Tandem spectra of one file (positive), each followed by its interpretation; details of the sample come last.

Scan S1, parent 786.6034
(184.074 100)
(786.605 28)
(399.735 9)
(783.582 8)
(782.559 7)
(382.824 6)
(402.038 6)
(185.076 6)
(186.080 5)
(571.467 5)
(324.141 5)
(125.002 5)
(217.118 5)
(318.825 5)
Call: PC 36:2, C44H84NO8P, [M+H]+; phosphatidylcholine by its class-specific fragments. tR 12.1 min.

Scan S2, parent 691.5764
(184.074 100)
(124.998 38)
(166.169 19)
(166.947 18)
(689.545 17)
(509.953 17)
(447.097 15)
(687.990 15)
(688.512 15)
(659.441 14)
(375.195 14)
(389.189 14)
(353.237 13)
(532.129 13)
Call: Level 3: SM 33:0;O2 | C38H79N2O6P | [M+H]+. tR 12.7 min.

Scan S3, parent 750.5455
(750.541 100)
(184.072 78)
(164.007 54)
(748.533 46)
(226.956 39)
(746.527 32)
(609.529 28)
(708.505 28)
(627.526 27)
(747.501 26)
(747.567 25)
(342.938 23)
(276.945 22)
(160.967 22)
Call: Precursor ion composition C43H77NO7P+; no structure assigned. tR 13.4 min.

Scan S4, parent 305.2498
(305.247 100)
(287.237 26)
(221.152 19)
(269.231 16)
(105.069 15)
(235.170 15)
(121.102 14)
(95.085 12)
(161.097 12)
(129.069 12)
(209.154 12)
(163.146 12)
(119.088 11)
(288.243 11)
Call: The ion is C20H33O2+. tR 11.8 min.

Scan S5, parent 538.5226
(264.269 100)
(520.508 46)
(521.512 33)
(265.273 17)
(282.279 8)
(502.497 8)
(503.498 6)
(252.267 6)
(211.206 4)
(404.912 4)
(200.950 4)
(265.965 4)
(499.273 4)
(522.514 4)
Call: Cer 18:1;O2/16:0, C34H67NO3, [M+H]+; ceramide by its class-specific fragments. Double-bond positions are not determined. tR 13.8 min.

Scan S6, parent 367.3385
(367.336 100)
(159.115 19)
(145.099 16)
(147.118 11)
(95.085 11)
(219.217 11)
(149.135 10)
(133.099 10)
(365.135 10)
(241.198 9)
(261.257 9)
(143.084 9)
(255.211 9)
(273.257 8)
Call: The ion is C27H43+. tR 12.7 min.

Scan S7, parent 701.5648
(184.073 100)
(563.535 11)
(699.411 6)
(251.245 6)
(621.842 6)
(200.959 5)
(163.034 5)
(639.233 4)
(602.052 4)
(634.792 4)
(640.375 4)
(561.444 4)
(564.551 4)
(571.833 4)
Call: Lipid: SM 34:2;O2 (C39H77N2O6P, [M+H]+). Sum composition; the individual chains are not resolved. tR 11.4 min.

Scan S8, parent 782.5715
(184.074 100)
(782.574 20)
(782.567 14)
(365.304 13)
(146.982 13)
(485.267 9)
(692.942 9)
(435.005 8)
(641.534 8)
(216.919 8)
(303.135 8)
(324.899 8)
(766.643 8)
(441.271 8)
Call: The ion is C42H82NNaO8P+. Class: Glycerophospholipids. This ion alone may not settle the call. tR 12.3 min.

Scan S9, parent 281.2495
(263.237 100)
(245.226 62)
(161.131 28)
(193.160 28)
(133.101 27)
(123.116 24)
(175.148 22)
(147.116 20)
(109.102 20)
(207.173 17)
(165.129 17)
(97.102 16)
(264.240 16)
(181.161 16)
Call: Lipid FA 18:2 (C18H32O2, [M+H]+); chains and positions are not fixed. tR 11.9 min.

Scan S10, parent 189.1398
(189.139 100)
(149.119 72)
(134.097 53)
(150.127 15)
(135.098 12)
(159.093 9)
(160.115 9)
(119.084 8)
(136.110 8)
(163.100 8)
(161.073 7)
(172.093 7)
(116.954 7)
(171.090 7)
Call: The ion is C12H17N2+. tR 14.0 min.

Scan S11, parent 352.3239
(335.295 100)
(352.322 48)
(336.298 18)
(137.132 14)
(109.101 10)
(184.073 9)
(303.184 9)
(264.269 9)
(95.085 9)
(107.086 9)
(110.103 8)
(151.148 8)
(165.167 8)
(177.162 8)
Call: The ion is C22H42NO2+. tR 11.2 min.

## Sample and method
Source given for the study: mixed oral bacterial isolates
MS platform: maXis
Material: biofilm extract
Data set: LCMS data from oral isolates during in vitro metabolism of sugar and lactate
Keywords: oral bacteria
